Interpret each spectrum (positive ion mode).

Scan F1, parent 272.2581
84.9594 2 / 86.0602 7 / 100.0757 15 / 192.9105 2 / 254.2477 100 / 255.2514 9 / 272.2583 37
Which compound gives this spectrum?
Likely formula C16H33NO2 ([M+H]+, ion C16H34NO2+). RT 311 s.
Fragment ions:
- 86.0602: C4H8NO+
- 100.0757: C5H10NO+
- 254.2477: C16H32NO+ (loss of H2O)
- 272.2583: precursor
Possible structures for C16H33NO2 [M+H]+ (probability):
- CCCCCCCCCCCCN1CCOC(O)C1 (in silico), p=11%
- none of these, p=89%

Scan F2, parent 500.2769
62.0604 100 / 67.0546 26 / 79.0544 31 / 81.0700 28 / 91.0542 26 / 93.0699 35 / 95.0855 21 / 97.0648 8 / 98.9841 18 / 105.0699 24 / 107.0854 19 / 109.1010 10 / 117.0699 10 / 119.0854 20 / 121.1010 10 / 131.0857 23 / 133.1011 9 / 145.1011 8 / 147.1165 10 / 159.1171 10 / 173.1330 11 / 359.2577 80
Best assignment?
[M+H]+ of LPE 20:5, C25H42NO7P (rule-based lipid annotation). Double-bond position and branching are not determined. RT 342 s.
Fragment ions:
- 62.0604: C2H8NO+
- 67.0546: C5H7+
- 79.0544: C6H7+
- 81.0700: C6H9+
- 91.0542: C7H7+
- 93.0699: C7H9+
- 95.0855: C7H11+
- 97.0648: C6H9O+
- 98.9841: H4O4P+
- 105.0699: C8H9+
- 107.0854: C8H11+
- 109.1010: C8H13+
- 117.0699: C9H9+
- 119.0854: C9H11+
- 121.1010: C9H13+
- 131.0857: C10H11+
- 133.1011: C10H13+
- 145.1011: C11H13+
- 147.1165: C11H15+
- 159.1171: C12H15+
- 173.1330: C13H17+
- 359.2577: C23H35O3+

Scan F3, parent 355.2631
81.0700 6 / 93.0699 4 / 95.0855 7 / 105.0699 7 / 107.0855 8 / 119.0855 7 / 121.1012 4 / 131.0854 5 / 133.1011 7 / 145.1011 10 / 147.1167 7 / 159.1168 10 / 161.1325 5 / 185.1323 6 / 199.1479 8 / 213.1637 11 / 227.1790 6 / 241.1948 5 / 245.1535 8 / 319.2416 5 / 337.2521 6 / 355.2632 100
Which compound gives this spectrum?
Ion formula C24H35O2+; adduct and structure open. RT 297 s.
Fragment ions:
- 81.0700: C6H9+
- 93.0699: C7H9+
- 95.0855: C7H11+
- 105.0699: C8H9+
- 107.0855: C8H11+
- 119.0855: C9H11+
- 121.1012: C9H13+
- 131.0854: C10H11+
- 133.1011: C10H13+
- 145.1011: C11H13+
- 147.1167: C11H15+
- 159.1168: C12H15+
- 161.1325: C12H17+
- 185.1323: C14H17+
- 199.1479: C15H19+
- 213.1637: C16H21+
- 227.1790: C17H23+
- 241.1948: C18H25+
- 245.1535: C16H21O2+
- 319.2416: C24H31+ (loss of 2 H2O)
- 337.2521: C24H33O+ (loss of H2O)
- 355.2632: precursor

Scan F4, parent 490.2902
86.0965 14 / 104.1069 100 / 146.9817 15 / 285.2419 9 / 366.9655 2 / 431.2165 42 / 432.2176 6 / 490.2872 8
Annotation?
C22H46NO7P, seen as [M+Na]+: LPC 14:0. Branching and the place of the chain on the backbone are not determined. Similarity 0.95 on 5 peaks. RT 338 s.
Fragment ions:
- 86.0965: C5H12N+
- 104.1069: C5H14NO+
- 146.9817: C2H5NaO4P+
- 285.2419: C17H33O3+
- 431.2165: C19H37NaO7P+ (loss of C3H9N)
- 490.2872: precursor

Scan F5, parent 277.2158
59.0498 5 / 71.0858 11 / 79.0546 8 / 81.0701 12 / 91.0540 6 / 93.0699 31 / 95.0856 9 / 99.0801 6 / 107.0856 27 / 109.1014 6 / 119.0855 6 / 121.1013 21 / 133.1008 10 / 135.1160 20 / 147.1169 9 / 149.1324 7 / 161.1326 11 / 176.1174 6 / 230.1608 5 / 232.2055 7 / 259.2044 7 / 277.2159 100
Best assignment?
Ion formula C18H29O2+; adduct and structure open. RT 339 s.
Fragment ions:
- 59.0498: C3H7O+
- 71.0858: C5H11+
- 79.0546: C6H7+
- 81.0701: C6H9+
- 91.0540: C7H7+
- 93.0699: C7H9+
- 95.0856: C7H11+
- 99.0801: C6H11O+
- 107.0856: C8H11+
- 109.1014: C8H13+
- 119.0855: C9H11+
- 121.1013: C9H13+
- 133.1008: C10H13+
- 135.1160: C10H15+
- 147.1169: C11H15+
- 149.1324: C11H17+
- 161.1326: C12H17+
- 277.2159: precursor

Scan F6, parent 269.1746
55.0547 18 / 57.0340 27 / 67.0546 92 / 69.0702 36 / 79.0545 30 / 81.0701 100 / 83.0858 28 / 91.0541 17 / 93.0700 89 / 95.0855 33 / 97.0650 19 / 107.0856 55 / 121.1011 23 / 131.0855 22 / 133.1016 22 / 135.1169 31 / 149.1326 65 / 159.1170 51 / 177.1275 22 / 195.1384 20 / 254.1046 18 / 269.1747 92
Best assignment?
Ion formula C15H25O4+; adduct and structure open. RT 315 s.
Fragment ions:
- 55.0547: C4H7+
- 57.0340: C3H5O+
- 67.0546: C5H7+
- 69.0702: C5H9+
- 79.0545: C6H7+
- 81.0701: C6H9+
- 83.0858: C6H11+
- 91.0541: C7H7+
- 93.0700: C7H9+
- 95.0855: C7H11+
- 97.0650: C6H9O+
- 107.0856: C8H11+
- 121.1011: C9H13+
- 131.0855: C10H11+
- 133.1016: C10H13+
- 135.1169: C10H15+
- 149.1326: C11H17+
- 159.1170: C12H15+
- 177.1275: C12H17O+ (loss of C3H8O3)
- 195.1384: C12H19O2+ (loss of C3H6O2)
- 269.1747: precursor

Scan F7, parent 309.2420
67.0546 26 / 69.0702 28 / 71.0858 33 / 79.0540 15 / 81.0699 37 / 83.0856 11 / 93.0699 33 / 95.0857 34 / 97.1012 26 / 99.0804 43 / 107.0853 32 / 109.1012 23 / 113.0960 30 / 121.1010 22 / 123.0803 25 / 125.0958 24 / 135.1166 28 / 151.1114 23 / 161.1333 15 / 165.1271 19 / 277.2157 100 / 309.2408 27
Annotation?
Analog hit: FA 18:3;O | [M+H]+ | delta +14.0157 | +CH2. Formula C19H32O3, [M+H]+. Suggests one more CH2 (methylated form or homolog). The link is tentative. RT 307 s.
Fragment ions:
- 67.0546: C5H7+
- 69.0702: C5H9+
- 71.0858: C5H11+
- 79.0540: C6H7+
- 81.0699: C6H9+
- 83.0856: C6H11+
- 93.0699: C7H9+
- 95.0857: C7H11+
- 97.1012: C7H13+
- 99.0804: C6H11O+
- 107.0853: C8H11+
- 109.1012: C8H13+
- 113.0960: C7H13O+
- 121.1010: C9H13+
- 123.0803: C8H11O+
- 125.0958: C8H13O+
- 135.1166: C10H15+
- 151.1114: C10H15O+
- 161.1333: C12H17+
- 165.1271: C11H17O+
- 277.2157: C18H29O2+ (loss of CH4O)
- 309.2408: precursor

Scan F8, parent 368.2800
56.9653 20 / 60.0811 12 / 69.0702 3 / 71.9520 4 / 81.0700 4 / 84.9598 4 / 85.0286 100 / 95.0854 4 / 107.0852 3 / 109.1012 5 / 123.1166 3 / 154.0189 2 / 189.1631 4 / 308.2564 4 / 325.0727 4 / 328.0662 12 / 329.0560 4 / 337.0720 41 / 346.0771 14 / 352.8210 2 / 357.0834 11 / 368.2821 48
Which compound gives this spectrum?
Ion formula C21H38NO4+; adduct and structure open. RT 322 s.
Fragment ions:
- 60.0811: C3H10N+
- 85.0286: C4H5O2+
- 95.0854: C7H11+
- 109.1012: C8H13+
- 368.2821: precursor

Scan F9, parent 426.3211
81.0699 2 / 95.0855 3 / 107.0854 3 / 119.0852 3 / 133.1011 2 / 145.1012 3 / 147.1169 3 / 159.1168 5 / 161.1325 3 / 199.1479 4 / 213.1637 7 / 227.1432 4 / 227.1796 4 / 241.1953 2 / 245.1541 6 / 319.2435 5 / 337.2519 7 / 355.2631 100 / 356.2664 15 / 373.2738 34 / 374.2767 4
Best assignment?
Level 2: cholic acid | C24H40O5 | [M+NH4]+ | CC(CCC(=O)O)C1CCC2C3C(O)CC4CC(O)CCC4(C)C3CC(O)C12C. RT 297 s.
Fragment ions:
- 81.0699: C6H9+
- 95.0855: C7H11+
- 107.0854: C8H11+
- 119.0852: C9H11+
- 133.1011: C10H13+
- 145.1012: C11H13+
- 147.1169: C11H15+
- 159.1168: C12H15+
- 161.1325: C12H17+
- 199.1479: C15H19+
- 213.1637: C16H21+
- 227.1432: C16H19O+
- 227.1796: C17H23+
- 337.2519: C24H33O+ (loss of H11NO4)
- 355.2631: C24H35O2+ (loss of H9NO3)
- 373.2738: C24H37O3+ (loss of 2 H2O + NH3)

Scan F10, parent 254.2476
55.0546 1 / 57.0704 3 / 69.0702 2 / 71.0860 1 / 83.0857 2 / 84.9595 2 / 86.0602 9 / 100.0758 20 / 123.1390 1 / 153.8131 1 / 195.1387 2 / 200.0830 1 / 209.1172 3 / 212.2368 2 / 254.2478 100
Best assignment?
Ion formula C16H32NO+; adduct and structure open. RT 311 s.
Fragment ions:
- 55.0546: C4H7+
- 57.0704: C4H9+
- 69.0702: C5H9+
- 71.0860: C5H11+
- 83.0857: C6H11+
- 86.0602: C4H8NO+
- 100.0758: C5H10NO+
- 212.2368: C14H30N+ (loss of C2H2O)
- 254.2478: precursor

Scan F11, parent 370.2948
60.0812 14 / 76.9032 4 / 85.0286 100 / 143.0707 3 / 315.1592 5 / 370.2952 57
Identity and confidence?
Ion formula C21H40NO4+; adduct and structure open. RT 340 s.
Fragment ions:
- 60.0812: C3H10N+
- 85.0286: C4H5O2+
- 370.2952: precursor

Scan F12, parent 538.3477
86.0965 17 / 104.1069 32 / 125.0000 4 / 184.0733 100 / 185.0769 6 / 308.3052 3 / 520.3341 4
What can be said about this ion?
Lipid LPC 18:1;O (C26H52NO8P, [M+H]+); chains and positions are not fixed. RT 308 s.
Fragment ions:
- 86.0965: C5H12N+
- 104.1069: C5H14NO+
- 125.0000: C2H6O4P+
- 184.0733: C5H15NO4P+

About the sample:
Species: Mus musculus
Instrument: Q Exactive
Preparation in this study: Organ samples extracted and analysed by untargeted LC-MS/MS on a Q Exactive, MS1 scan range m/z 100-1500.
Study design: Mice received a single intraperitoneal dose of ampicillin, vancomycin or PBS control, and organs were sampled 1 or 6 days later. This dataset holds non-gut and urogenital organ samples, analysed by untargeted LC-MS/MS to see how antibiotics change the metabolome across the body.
Sex: female
Title: ABX 3D Mouse Plates 22-28
MassIVE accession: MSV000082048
